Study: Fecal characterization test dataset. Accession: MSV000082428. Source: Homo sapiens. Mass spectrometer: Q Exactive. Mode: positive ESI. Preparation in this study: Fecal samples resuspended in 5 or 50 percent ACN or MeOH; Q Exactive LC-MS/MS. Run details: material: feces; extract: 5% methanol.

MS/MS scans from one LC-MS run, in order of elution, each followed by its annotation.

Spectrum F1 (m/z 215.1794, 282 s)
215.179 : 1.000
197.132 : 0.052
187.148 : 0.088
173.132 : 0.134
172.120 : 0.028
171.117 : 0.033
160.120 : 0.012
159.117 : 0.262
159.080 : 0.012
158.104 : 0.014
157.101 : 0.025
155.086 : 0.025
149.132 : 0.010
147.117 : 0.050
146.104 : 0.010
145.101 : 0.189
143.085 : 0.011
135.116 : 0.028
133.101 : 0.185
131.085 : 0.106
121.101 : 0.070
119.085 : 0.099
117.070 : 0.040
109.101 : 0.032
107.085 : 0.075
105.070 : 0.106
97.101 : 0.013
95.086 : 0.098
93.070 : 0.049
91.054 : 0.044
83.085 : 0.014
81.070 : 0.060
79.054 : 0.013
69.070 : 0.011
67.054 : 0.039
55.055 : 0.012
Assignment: Ion formula C16H23+; adduct and structure open.
Peaks:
55.055 = C4H7+ (C12H16 lost)
67.054 = C5H7+ (C11H16 lost)
69.070 = C5H9+ (C11H14 lost)
79.054 = C6H7+ (C10H16 lost)
81.070 = C6H9+ (C10H14 lost)
83.085 = C6H11+ (C10H12 lost)
91.054 = C7H7+ (C9H16 lost)
93.070 = C7H9+ (C9H14 lost)
95.086 = C7H11+ (C9H12 lost)
97.101 = C7H13+ (C9H10 lost)
105.070 = C8H9+ (C8H14 lost)
107.085 = C8H11+ (C8H12 lost)
109.101 = C8H13+ (C8H10 lost)
117.070 = C9H9+ (C7H14 lost)
119.085 = C9H11+ (C7H12 lost)
121.101 = C9H13+ (C7H10 lost)
131.085 = C10H11+ (C6H12 lost)
133.101 = C10H13+ (C6H10 lost)
135.116 = C10H15+ (C6H8 lost)
143.085 = C11H11+ (C5H12 lost)
145.101 = C11H13+ (C5H10 lost)
147.117 = C11H15+ (C5H8 lost)
157.101 = C12H13+ (C4H10 lost)
159.117 = C12H15+ (C4H8 lost)
171.117 = C13H15+ (C3H8 lost)
173.132 = C13H17+ (C3H6 lost)
187.148 = C14H19+ (C2H4 lost)
215.179 = precursor

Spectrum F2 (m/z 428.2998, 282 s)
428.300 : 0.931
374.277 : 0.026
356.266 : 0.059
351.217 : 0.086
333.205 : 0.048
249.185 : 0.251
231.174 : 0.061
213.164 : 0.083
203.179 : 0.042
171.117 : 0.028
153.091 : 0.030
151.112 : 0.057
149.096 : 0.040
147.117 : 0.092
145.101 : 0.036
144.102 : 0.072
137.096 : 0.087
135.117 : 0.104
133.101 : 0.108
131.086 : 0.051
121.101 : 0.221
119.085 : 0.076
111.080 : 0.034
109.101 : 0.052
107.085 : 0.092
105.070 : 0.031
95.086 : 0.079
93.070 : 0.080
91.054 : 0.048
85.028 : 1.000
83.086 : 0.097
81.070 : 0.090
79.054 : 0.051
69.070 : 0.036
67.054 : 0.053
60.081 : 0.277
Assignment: Fragments are those of a acylcarnitine. Mass fits CAR 16:2;O2, C23H41NO6, as [M+H]+. Only the carbons, unsaturation and extra oxygens of the chain are known.
Peaks:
60.081 = C3H10N+
67.054 = C5H7+
79.054 = C6H7+
81.070 = C6H9+
83.086 = C6H11+
85.028 = C4H5O2+
91.054 = C7H7+
93.070 = C7H9+
95.086 = C7H11+
107.085 = C8H11+
109.101 = C8H13+
119.085 = C9H11+
121.101 = C9H13+
131.086 = C10H11+
133.101 = C10H13+
135.117 = C10H15+
137.096 = C9H13O+
144.102 = C7H14NO2+
147.117 = C11H15+
149.096 = C10H13O+
151.112 = C10H15O+
203.179 = C15H23+
213.164 = C16H21+
231.174 = C16H23O+ (C7H19NO5 lost)
249.185 = C16H25O2+ (C7H17NO4 lost)
333.205 = C20H29O4+ (C3H13NO2 lost)
351.217 = C20H31O5+ (C3H11NO lost)
428.300 = precursor

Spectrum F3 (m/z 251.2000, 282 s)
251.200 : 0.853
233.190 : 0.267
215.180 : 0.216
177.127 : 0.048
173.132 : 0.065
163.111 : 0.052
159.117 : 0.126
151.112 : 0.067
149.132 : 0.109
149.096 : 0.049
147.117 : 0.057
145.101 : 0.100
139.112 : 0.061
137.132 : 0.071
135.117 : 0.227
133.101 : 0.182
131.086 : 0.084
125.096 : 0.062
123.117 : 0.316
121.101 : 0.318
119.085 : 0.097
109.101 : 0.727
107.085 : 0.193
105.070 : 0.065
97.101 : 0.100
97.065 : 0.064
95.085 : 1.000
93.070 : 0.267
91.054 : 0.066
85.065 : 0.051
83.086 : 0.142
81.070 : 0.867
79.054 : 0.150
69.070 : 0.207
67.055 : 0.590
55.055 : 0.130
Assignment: Ion formula C16H27O2+; adduct and structure open.
Peaks:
55.055 = C4H7+ (C12H20O2 lost)
67.055 = C5H7+ (C11H20O2 lost)
69.070 = C5H9+ (C11H18O2 lost)
79.054 = C6H7+ (C10H20O2 lost)
81.070 = C6H9+ (C10H18O2 lost)
83.086 = C6H11+ (C10H16O2 lost)
85.065 = C5H9O+ (C11H18O lost)
91.054 = C7H7+ (C9H20O2 lost)
93.070 = C7H9+ (C9H18O2 lost)
95.085 = C7H11+ (C9H16O2 lost)
97.065 = C6H9O+ (C10H18O lost)
97.101 = C7H13+ (C9H14O2 lost)
105.070 = C8H9+ (C8H18O2 lost)
107.085 = C8H11+ (C8H16O2 lost)
109.101 = C8H13+ (C8H14O2 lost)
119.085 = C9H11+ (C7H16O2 lost)
121.101 = C9H13+ (C7H14O2 lost)
123.117 = C9H15+ (C7H12O2 lost)
125.096 = C8H13O+ (C8H14O lost)
131.086 = C10H11+ (C6H16O2 lost)
133.101 = C10H13+ (C6H14O2 lost)
135.117 = C10H15+ (C6H12O2 lost)
137.132 = C10H17+ (C6H10O2 lost)
139.112 = C9H15O+ (C7H12O lost)
147.117 = C11H15+ (C5H12O2 lost)
149.096 = C10H13O+ (C6H14O lost)
149.132 = C11H17+ (C5H10O2 lost)
151.112 = C10H15O+ (C6H12O lost)
163.111 = C11H15O+ (C5H12O lost)
173.132 = C13H17+ (C3H10O2 lost)
177.127 = C12H17O+ (C4H10O lost)
215.180 = C16H23+ (2 H2O lost)
233.190 = C16H25O+ (H2O lost)
251.200 = precursor

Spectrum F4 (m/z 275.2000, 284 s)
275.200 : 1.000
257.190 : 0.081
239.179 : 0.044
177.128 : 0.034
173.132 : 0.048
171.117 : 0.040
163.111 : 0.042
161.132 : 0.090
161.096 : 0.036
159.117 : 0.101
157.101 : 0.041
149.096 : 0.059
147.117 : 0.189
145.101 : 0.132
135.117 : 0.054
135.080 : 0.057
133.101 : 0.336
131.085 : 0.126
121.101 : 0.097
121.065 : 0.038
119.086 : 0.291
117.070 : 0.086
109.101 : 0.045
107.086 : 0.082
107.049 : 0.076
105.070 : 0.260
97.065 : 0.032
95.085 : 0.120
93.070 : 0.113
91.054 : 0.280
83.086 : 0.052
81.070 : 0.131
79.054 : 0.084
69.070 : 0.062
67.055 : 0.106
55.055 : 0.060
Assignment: Ion formula C18H27O2+; adduct and structure open.
Peaks:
55.055 = C4H7+
67.055 = C5H7+
69.070 = C5H9+
79.054 = C6H7+ (C12H20O2 lost)
81.070 = C6H9+ (C12H18O2 lost)
83.086 = C6H11+ (C12H16O2 lost)
91.054 = C7H7+ (C11H20O2 lost)
93.070 = C7H9+ (C11H18O2 lost)
95.085 = C7H11+ (C11H16O2 lost)
97.065 = C6H9O+ (C12H18O lost)
105.070 = C8H9+ (C10H18O2 lost)
107.049 = C7H7O+ (C11H20O lost)
107.086 = C8H11+ (C10H16O2 lost)
109.101 = C8H13+ (C10H14O2 lost)
117.070 = C9H9+ (C9H18O2 lost)
119.086 = C9H11+ (C9H16O2 lost)
121.065 = C8H9O+ (C10H18O lost)
121.101 = C9H13+ (C9H14O2 lost)
131.085 = C10H11+ (C8H16O2 lost)
133.101 = C10H13+ (C8H14O2 lost)
135.080 = C9H11O+ (C9H16O lost)
135.117 = C10H15+ (C8H12O2 lost)
145.101 = C11H13+ (C7H14O2 lost)
147.117 = C11H15+ (C7H12O2 lost)
149.096 = C10H13O+ (C8H14O lost)
157.101 = C12H13+ (C6H14O2 lost)
159.117 = C12H15+ (C6H12O2 lost)
161.096 = C11H13O+ (C7H14O lost)
161.132 = C12H17+ (C6H10O2 lost)
163.111 = C11H15O+ (C7H12O lost)
171.117 = C13H15+ (C5H12O2 lost)
173.132 = C13H17+ (C5H10O2 lost)
177.128 = C12H17O+ (C6H10O lost)
239.179 = C18H23+ (2 H2O lost)
257.190 = C18H25O+ (H2O lost)
275.200 = precursor

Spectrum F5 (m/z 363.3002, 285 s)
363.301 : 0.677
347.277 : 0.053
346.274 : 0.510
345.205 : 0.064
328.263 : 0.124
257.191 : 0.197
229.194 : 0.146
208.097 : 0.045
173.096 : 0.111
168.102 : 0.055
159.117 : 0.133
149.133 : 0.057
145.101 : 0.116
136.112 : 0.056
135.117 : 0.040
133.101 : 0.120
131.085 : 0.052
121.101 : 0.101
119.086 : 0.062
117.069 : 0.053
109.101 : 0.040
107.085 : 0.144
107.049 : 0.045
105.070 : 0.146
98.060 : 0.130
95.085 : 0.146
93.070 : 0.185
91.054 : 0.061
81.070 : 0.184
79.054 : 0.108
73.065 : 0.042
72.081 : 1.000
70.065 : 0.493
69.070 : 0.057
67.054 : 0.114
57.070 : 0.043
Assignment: Best ion formula, uncertain: C22H39N2O2+.
Peaks:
57.070 = C4H9+
67.054 = C5H7+
69.070 = C5H9+
70.065 = C4H8N+
72.081 = C4H10N+
73.065 = C4H9O+
79.054 = C6H7+
81.070 = C6H9+
91.054 = C7H7+
93.070 = C7H9+
95.085 = C7H11+
98.060 = C5H8NO+
105.070 = C8H9+
107.049 = C7H7O+
107.085 = C8H11+
117.069 = C9H9+
119.086 = C9H11+
121.101 = C9H13+
131.085 = C10H11+
133.101 = C10H13+
135.117 = C10H15+
136.112 = C9H14N+
145.101 = C11H13+
149.133 = C11H17+
159.117 = C12H15+
168.102 = C9H14NO2+ (C13H25N lost)
173.096 = C12H13O+ (C10H26N2O lost)
229.194 = C17H25+ (C5H14N2O2 lost)
328.263 = C22H34NO+ (H2O + NH3 lost)
346.274 = C22H36NO2+ (NH3 lost)
363.301 = precursor

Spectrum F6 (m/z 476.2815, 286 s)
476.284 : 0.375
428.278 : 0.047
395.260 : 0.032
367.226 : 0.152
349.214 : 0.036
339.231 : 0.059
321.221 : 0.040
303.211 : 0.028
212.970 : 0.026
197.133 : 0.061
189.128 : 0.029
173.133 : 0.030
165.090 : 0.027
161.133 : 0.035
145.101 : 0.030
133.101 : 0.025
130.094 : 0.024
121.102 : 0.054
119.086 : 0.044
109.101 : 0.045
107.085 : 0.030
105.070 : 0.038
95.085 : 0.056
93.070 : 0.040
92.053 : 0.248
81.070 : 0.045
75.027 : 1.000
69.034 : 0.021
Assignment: Ion C27H42NO4S+, likely [M+H]+ of C27H41NO4S; structure open. Likely class: Steroids and steroid derivatives.
Ranked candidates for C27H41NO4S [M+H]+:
17% CSCCNC(=O)CCC(C)C1CCC2C3CC(=O)C4CC(=O)CCC4(C)C3CC(=O)C12C (in silico)
6% CSCCNC(=O)CCC(C)C1CCC2C3C(=O)CC4CC(=O)CCC4(C)C3CC(=O)C12C (in silico)
77% something else
Peaks:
75.027 = C3H7S+
81.070 = C6H9+
92.053 = C3H10NS+
95.085 = C7H11+
109.101 = C8H13+
119.086 = C9H11+
121.102 = C9H13+
197.133 = C15H17+
321.221 = C23H29O+ (C4H13NO3S lost)
339.231 = C23H31O2+ (C4H11NO2S lost)
367.226 = C24H31O3+ (C3H11NOS lost)
428.278 = C26H38NO4+ (CH4S lost)
476.284 = precursor

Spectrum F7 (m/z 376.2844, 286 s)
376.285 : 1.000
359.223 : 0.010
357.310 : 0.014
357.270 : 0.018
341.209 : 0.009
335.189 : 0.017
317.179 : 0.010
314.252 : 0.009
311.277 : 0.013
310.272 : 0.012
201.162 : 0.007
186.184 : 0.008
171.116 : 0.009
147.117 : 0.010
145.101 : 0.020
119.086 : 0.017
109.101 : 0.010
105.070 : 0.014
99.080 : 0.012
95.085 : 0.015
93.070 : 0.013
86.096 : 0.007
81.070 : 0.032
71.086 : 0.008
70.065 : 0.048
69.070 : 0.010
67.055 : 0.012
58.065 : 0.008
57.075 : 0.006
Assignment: Ion formula C23H38NO3+; adduct and structure open.
Peaks:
58.065 = C3H8N+
67.055 = C5H7+
69.070 = C5H9+
70.065 = C4H8N+
71.086 = C5H11+
81.070 = C6H9+
86.096 = C5H12N+
93.070 = C7H9+
95.085 = C7H11+
99.080 = C6H11O+
105.070 = C8H9+
109.101 = C8H13+
119.086 = C9H11+
145.101 = C11H13+
147.117 = C11H15+
171.116 = C13H15+
376.285 = precursor

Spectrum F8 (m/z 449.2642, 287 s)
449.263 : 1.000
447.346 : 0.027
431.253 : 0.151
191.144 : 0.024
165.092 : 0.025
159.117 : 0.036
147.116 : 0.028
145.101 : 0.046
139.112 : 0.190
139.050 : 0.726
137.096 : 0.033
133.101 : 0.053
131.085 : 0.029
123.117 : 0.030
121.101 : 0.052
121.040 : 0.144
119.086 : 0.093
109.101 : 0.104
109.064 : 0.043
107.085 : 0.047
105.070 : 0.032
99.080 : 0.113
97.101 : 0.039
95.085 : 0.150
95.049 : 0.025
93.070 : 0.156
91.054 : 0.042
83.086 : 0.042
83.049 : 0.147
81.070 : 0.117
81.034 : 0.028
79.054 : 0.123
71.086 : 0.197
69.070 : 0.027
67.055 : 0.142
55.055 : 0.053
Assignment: Ion C24H37N2O6+; neutral C24H36N2O6, RDBE 8; structure open.
Peaks:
55.055 = C4H7+
67.055 = C5H7+
71.086 = C5H11+
79.054 = C6H7+
81.070 = C6H9+
83.049 = C5H7O+
83.086 = C6H11+
91.054 = C7H7+
93.070 = C7H9+
95.085 = C7H11+
97.101 = C7H13+
99.080 = C6H11O+
105.070 = C8H9+
107.085 = C8H11+
109.064 = C7H9O+
109.101 = C8H13+
119.086 = C9H11+
121.040 = C6H5N2O+
121.101 = C9H13+
123.117 = C9H15+
131.085 = C10H11+
133.101 = C10H13+
137.096 = C9H13O+
139.050 = C6H7N2O2+
139.112 = C9H15O+
145.101 = C11H13+
159.117 = C12H15+
431.253 = C24H35N2O5+ (H2O lost)
449.263 = precursor

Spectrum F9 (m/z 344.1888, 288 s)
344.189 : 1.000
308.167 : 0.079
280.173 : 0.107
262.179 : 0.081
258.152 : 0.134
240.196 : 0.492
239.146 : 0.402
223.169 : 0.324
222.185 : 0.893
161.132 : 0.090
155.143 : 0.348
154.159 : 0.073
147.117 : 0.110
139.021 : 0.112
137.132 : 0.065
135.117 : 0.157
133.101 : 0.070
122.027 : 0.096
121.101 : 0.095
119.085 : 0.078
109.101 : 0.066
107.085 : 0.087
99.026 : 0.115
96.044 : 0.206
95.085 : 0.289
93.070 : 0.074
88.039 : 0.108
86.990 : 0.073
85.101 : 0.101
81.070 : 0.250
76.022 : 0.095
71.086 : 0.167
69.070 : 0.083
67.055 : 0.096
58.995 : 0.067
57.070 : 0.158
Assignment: Ion C17H30NO4S+, likely [M+H]+ of C17H29NO4S; structure open. Likely class: Carboxylic acids and derivatives.
Peaks:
57.070 = C4H9+
58.995 = C2H3S+
67.055 = C5H7+
69.070 = C5H9+
71.086 = C5H11+
76.022 = C2H6NS+
81.070 = C6H9+
85.101 = C6H13+
86.990 = C3H3OS+
88.039 = C3H6NO2+
93.070 = C7H9+
95.085 = C7H11+
96.044 = C5H6NO+
99.026 = C5H7S+
107.085 = C8H11+
109.101 = C8H13+
119.085 = C9H11+
121.101 = C9H13+
122.027 = C3H8NO2S+
133.101 = C10H13+
135.117 = C10H15+
137.132 = C10H17+
139.021 = C7H7OS+
147.117 = C11H15+ (C6H15NO4S lost)
154.159 = C10H20N+ (C7H10O4S lost)
155.143 = C10H19O+ (C7H11NO3S lost)
161.132 = C12H17+ (C5H13NO4S lost)
222.185 = C14H24NO+ (C3H6O3S lost)
223.169 = C14H23O2+ (C3H7NO2S lost)
239.146 = C14H23OS+ (C3H7NO3 lost)
240.196 = C14H26NO2+ (C3H4O2S lost)
258.152 = C13H24NO2S+ (C4H6O2 lost)
262.179 = C16H24NO2+ (CH6O2S lost)
280.173 = C16H26NOS+ (CH2O2 + H2O lost)
308.167 = C17H26NO2S+ (2 H2O lost)
344.189 = precursor

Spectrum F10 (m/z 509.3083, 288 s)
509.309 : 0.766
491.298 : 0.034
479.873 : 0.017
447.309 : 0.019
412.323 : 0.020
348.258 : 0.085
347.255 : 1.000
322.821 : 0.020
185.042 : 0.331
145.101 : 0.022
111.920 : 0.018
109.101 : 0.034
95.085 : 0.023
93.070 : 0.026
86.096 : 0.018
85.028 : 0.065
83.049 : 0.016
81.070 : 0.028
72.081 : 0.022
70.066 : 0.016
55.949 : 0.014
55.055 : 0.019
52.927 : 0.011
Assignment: Ion C26H46NaO8+, likely [M+Na]+ of C26H46O8; structure open.
Peaks:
85.028 = C4H5O2+
185.042 = C6H10NaO5+
347.255 = C20H36NaO3+ (C6H10O5 lost)
509.309 = precursor

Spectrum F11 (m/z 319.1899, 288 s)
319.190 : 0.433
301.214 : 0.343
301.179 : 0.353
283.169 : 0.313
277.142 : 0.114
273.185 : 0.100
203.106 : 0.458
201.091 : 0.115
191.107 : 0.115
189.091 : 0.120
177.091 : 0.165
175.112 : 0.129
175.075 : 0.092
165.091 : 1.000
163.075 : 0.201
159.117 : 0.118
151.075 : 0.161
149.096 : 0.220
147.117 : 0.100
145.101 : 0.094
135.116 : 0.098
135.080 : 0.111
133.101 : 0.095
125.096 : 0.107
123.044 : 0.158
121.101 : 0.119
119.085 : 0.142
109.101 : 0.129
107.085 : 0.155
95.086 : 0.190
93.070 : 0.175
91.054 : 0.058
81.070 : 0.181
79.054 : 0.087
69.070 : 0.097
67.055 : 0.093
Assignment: Ion formula C19H27O4+; adduct and structure open.
Peaks:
67.055 = C5H7+
69.070 = C5H9+
79.054 = C6H7+
81.070 = C6H9+
91.054 = C7H7+
93.070 = C7H9+
95.086 = C7H11+
107.085 = C8H11+
109.101 = C8H13+
119.085 = C9H11+
121.101 = C9H13+ (C10H14O4 lost)
123.044 = C7H7O2+ (C12H20O2 lost)
125.096 = C8H13O+ (C11H14O3 lost)
133.101 = C10H13+ (C9H14O4 lost)
135.080 = C9H11O+ (C10H16O3 lost)
135.116 = C10H15+ (C9H12O4 lost)
145.101 = C11H13+ (C8H14O4 lost)
147.117 = C11H15+ (C8H12O4 lost)
149.096 = C10H13O+ (C9H14O3 lost)
151.075 = C9H11O2+ (C10H16O2 lost)
159.117 = C12H15+ (C7H12O4 lost)
163.075 = C10H11O2+ (C9H16O2 lost)
165.091 = C10H13O2+ (C9H14O2 lost)
175.075 = C11H11O2+ (C8H16O2 lost)
175.112 = C12H15O+ (C7H12O3 lost)
177.091 = C11H13O2+ (C8H14O2 lost)
189.091 = C12H13O2+ (C7H14O2 lost)
191.107 = C12H15O2+ (C7H12O2 lost)
201.091 = C13H13O2+ (C6H14O2 lost)
203.106 = C13H15O2+ (C6H12O2 lost)
273.185 = C18H25O2+ (CH2O2 lost)
283.169 = C19H23O2+ (2 H2O lost)
301.179 = C19H25O3+ (H2O lost)
319.190 = precursor

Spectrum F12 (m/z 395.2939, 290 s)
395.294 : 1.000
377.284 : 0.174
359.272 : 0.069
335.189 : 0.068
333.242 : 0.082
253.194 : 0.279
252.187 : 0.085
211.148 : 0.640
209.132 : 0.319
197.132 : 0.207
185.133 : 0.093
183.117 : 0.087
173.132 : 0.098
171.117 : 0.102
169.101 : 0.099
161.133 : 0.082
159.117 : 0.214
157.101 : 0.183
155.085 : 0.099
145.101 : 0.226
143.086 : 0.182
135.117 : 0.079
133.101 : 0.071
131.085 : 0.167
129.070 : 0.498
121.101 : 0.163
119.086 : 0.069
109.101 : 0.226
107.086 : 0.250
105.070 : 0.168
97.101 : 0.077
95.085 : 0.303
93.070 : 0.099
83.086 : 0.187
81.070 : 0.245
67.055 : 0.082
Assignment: Ion formula C27H39O2+; adduct and structure open.
Peaks:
67.055 = C5H7+
81.070 = C6H9+
83.086 = C6H11+
93.070 = C7H9+
95.085 = C7H11+
97.101 = C7H13+
105.070 = C8H9+
107.086 = C8H11+
109.101 = C8H13+
119.086 = C9H11+
121.101 = C9H13+
129.070 = C10H9+
131.085 = C10H11+
133.101 = C10H13+
135.117 = C10H15+
143.086 = C11H11+
145.101 = C11H13+
155.085 = C12H11+
157.101 = C12H13+
159.117 = C12H15+
161.133 = C12H17+
169.101 = C13H13+
171.117 = C13H15+
173.132 = C13H17+
183.117 = C14H15+
185.133 = C14H17+
197.132 = C15H17+ (C12H22O2 lost)
209.132 = C16H17+ (C11H22O2 lost)
211.148 = C16H19+ (C11H20O2 lost)
252.187 = C19H24+•
253.194 = C19H25+ (C8H14O2 lost)
359.272 = C27H35+ (2 H2O lost)
377.284 = C27H37O+ (H2O lost)
395.294 = precursor

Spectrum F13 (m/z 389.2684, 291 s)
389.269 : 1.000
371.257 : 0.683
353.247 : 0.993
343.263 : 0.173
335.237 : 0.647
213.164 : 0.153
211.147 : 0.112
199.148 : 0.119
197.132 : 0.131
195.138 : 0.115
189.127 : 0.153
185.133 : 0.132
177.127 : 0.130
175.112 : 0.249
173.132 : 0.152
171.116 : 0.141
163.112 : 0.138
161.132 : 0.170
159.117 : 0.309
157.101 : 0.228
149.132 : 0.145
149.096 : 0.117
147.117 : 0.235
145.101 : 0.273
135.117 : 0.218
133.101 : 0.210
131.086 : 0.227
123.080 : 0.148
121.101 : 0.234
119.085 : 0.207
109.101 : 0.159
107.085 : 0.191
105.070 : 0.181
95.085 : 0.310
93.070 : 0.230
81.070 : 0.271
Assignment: Ion formula C24H37O4+; adduct and structure open.
Ranked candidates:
30% CC(CCC(=O)O)C1CCC2C3C(=O)C(O)C4CC(O)CCC4(C)C3CCC12C as [M+H-H2O]+
7% 9(11),(5beta)-Cholenic acid-3alpha-ol-12-one, CC(CCC(=O)O)C1CCC2C3CCC4CC(O)CCC4(C)C3=CC(=O)C12C as [M+H]+
5% 3beta-Hydroxy-11-oxo-5beta-chol-8-en-24-oic Acid, CC(CCC(=O)O)C1CCC2C3=C(C(=O)CC21C)C1(C)CCC(O)CC1CC3 as [M+H]+
4% 3,6-Diketocholanic acid, CC(CCC(=O)O)C1CCC2C3CC(=O)C4CC(=O)CCC4(C)C3CCC12C as [M+H]+
54% something else
Peaks:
81.070 = C6H9+
93.070 = C7H9+
95.085 = C7H11+
105.070 = C8H9+
107.085 = C8H11+
109.101 = C8H13+
119.085 = C9H11+
121.101 = C9H13+
123.080 = C8H11O+
131.086 = C10H11+
133.101 = C10H13+
135.117 = C10H15+
145.101 = C11H13+
147.117 = C11H15+
149.096 = C10H13O+
149.132 = C11H17+
157.101 = C12H13+
159.117 = C12H15+
161.132 = C12H17+
163.112 = C11H15O+
171.116 = C13H15+
173.132 = C13H17+
175.112 = C12H15O+
177.127 = C12H17O+
185.133 = C14H17+
189.127 = C13H17O+
195.138 = C12H19O2+ (C12H18O2 lost)
197.132 = C15H17+ (C9H20O4 lost)
199.148 = C15H19+ (C9H18O4 lost)
211.147 = C16H19+ (C8H18O4 lost)
213.164 = C16H21+ (C8H16O4 lost)
335.237 = C24H31O+ (3 H2O lost)
343.263 = C23H35O2+ (CH2O2 lost)
353.247 = C24H33O2+ (2 H2O lost)
371.257 = C24H35O3+ (H2O lost)
389.269 = precursor

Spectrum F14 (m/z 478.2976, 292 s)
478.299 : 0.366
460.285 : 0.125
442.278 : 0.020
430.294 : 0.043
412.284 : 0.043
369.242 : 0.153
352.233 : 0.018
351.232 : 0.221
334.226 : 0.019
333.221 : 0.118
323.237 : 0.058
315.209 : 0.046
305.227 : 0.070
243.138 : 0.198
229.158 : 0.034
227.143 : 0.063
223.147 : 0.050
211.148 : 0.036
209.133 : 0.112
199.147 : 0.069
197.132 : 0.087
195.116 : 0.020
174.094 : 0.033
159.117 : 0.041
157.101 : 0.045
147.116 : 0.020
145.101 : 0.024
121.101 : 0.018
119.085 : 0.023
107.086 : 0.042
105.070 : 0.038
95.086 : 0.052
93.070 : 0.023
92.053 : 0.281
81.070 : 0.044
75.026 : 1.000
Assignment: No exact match. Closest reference: a known compound, CSCCNC1CCC2(C)C(C1)CC(O)C1C2CC(O)C2(C)C(C(C)CCC(=O)O)CCC12 ([M+H]+ 482.3299), shifted by -4.0313 (-H4). 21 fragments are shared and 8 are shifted. That gives C27H43NO4S ([M+H]+). The scaffold is a hypothesis.
Peaks:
75.026 = C3H7S+
81.070 = C6H9+
92.053 = C3H10NS+
93.070 = C7H9+
95.086 = C7H11+
105.070 = C8H9+
107.086 = C8H11+
119.085 = C9H11+
121.101 = C9H13+
145.101 = C11H13+
147.116 = C11H15+
157.101 = C12H13+
159.117 = C12H15+
195.116 = C15H15+
197.132 = C15H17+
199.147 = C15H19+
209.133 = C16H17+
211.148 = C16H19+
223.147 = C17H19+
227.143 = C16H19O+
315.209 = C24H27+ (C3H17NO4S lost)
333.221 = C24H29O+ (C3H15NO3S lost)
351.232 = C24H31O2+ (C3H13NO2S lost)
442.278 = C27H40NO2S+ (2 H2O lost)
478.299 = precursor

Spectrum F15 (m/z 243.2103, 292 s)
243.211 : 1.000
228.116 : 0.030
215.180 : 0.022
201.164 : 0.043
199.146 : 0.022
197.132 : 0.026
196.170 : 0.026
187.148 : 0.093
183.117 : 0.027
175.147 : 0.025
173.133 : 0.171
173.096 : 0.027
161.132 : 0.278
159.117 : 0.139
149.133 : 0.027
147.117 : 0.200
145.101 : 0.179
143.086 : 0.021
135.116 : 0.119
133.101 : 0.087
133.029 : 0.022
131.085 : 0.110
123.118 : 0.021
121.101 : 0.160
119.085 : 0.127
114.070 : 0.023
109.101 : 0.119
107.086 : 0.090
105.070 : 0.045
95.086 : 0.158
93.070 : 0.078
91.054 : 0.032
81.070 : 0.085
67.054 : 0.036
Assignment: Ion formula C18H27+; adduct and structure open.
Peaks:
67.054 = C5H7+ (C13H20 lost)
81.070 = C6H9+ (C12H18 lost)
91.054 = C7H7+ (C11H20 lost)
93.070 = C7H9+ (C11H18 lost)
95.086 = C7H11+ (C11H16 lost)
105.070 = C8H9+ (C10H18 lost)
107.086 = C8H11+ (C10H16 lost)
109.101 = C8H13+ (C10H14 lost)
119.085 = C9H11+ (C9H16 lost)
121.101 = C9H13+ (C9H14 lost)
123.118 = C9H15+ (C9H12 lost)
131.085 = C10H11+ (C8H16 lost)
133.101 = C10H13+ (C8H14 lost)
135.116 = C10H15+ (C8H12 lost)
143.086 = C11H11+ (C7H16 lost)
145.101 = C11H13+ (C7H14 lost)
147.117 = C11H15+ (C7H12 lost)
149.133 = C11H17+ (C7H10 lost)
159.117 = C12H15+ (C6H12 lost)
161.132 = C12H17+ (C6H10 lost)
173.133 = C13H17+ (C5H10 lost)
175.147 = C13H19+ (C5H8 lost)
187.148 = C14H19+ (C4H8 lost)
201.164 = C15H21+ (C3H6 lost)
215.180 = C16H23+ (C2H4 lost)
243.211 = precursor

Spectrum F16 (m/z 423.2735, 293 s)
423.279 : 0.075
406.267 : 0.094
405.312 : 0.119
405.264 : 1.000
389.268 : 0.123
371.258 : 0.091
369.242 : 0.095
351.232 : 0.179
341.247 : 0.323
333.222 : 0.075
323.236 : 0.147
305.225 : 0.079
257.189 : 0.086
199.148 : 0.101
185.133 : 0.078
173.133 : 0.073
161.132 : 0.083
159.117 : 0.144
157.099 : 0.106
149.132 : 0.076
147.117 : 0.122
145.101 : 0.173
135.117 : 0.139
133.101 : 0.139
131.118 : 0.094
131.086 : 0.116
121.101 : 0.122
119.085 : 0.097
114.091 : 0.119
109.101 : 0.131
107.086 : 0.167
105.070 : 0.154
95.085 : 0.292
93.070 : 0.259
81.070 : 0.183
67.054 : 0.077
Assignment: Ion formula C24H39O6+; adduct and structure open.
Peaks:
67.054 = C5H7+
81.070 = C6H9+
93.070 = C7H9+
95.085 = C7H11+
105.070 = C8H9+
107.086 = C8H11+
109.101 = C8H13+
119.085 = C9H11+
121.101 = C9H13+
131.086 = C10H11+
133.101 = C10H13+
135.117 = C10H15+
145.101 = C11H13+
147.117 = C11H15+
149.132 = C11H17+
159.117 = C12H15+
161.132 = C12H17+
173.133 = C13H17+
185.133 = C14H17+
199.148 = C15H19+
257.189 = C18H25O+ (C6H14O5 lost)
305.225 = C23H29+ (CH10O6 lost)
323.236 = C23H31O+ (CH8O5 lost)
333.222 = C24H29O+ (H10O5 lost)
341.247 = C23H33O2+ (CH6O4 lost)
351.232 = C24H31O2+ (H8O4 lost)
369.242 = C24H33O3+ (3 H2O lost)
405.264 = C24H37O5+ (H2O lost)
423.279 = precursor

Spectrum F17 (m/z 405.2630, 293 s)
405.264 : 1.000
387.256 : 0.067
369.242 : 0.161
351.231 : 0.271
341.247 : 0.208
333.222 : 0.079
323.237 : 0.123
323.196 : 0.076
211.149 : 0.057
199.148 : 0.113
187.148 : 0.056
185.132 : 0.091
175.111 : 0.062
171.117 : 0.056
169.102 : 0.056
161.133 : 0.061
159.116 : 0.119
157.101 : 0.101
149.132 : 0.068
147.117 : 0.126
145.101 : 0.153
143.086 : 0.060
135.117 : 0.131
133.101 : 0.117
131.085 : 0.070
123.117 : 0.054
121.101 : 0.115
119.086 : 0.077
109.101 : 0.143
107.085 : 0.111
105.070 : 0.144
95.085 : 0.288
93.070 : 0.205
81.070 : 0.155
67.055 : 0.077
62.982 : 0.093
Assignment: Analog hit: cholic acid | CC(CCC(=O)O)C1CCC2C3C(O)CC4CC(O)CCC4(C)C3CC(O)C12C | [M+H-H2O]+ | delta +13.9793 | +O -H2. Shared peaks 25, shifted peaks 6. Ion formula C24H37O5+. The formula is firmer than the structure. Possibly an in-source product of F16.
Peaks:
67.055 = C5H7+
81.070 = C6H9+
93.070 = C7H9+
95.085 = C7H11+
105.070 = C8H9+
107.085 = C8H11+
109.101 = C8H13+
119.086 = C9H11+
121.101 = C9H13+
131.085 = C10H11+
133.101 = C10H13+
135.117 = C10H15+
143.086 = C11H11+
145.101 = C11H13+
147.117 = C11H15+
149.132 = C11H17+
157.101 = C12H13+
159.116 = C12H15+
161.133 = C12H17+
171.117 = C13H15+
175.111 = C12H15O+
185.132 = C14H17+
187.148 = C14H19+
199.148 = C15H19+
323.237 = C23H31O+ (CH6O4 lost)
351.231 = C24H31O2+ (3 H2O lost)
369.242 = C24H33O3+ (2 H2O lost)
405.264 = precursor

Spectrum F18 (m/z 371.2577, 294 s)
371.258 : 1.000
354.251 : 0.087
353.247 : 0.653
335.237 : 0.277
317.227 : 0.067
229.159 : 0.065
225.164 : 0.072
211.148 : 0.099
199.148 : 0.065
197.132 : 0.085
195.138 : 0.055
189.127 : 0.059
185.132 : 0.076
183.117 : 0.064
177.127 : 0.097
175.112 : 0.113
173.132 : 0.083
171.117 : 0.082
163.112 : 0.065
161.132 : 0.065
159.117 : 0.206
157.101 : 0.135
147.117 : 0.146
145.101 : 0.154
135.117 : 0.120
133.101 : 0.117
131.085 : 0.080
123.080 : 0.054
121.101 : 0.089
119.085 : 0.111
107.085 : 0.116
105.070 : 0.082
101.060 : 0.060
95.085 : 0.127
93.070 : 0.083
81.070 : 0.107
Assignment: Ion formula C24H35O3+; adduct and structure open.
Peaks:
81.070 = C6H9+
93.070 = C7H9+
95.085 = C7H11+
101.060 = C5H9O2+
105.070 = C8H9+
107.085 = C8H11+
119.085 = C9H11+
121.101 = C9H13+
123.080 = C8H11O+
131.085 = C10H11+
133.101 = C10H13+
135.117 = C10H15+
145.101 = C11H13+
147.117 = C11H15+
157.101 = C12H13+
159.117 = C12H15+
161.132 = C12H17+
163.112 = C11H15O+
171.117 = C13H15+
173.132 = C13H17+ (C11H18O3 lost)
175.112 = C12H15O+ (C12H20O2 lost)
177.127 = C12H17O+ (C12H18O2 lost)
183.117 = C14H15+ (C10H20O3 lost)
185.132 = C14H17+ (C10H18O3 lost)
189.127 = C13H17O+ (C11H18O2 lost)
195.138 = C12H19O2+ (C12H16O lost)
197.132 = C15H17+ (C9H18O3 lost)
199.148 = C15H19+ (C9H16O3 lost)
211.148 = C16H19+ (C8H16O3 lost)
225.164 = C17H21+ (C7H14O3 lost)
229.159 = C16H21O+ (C8H14O2 lost)
317.227 = C24H29+ (3 H2O lost)
335.237 = C24H31O+ (2 H2O lost)
353.247 = C24H33O2+ (H2O lost)
371.258 = precursor
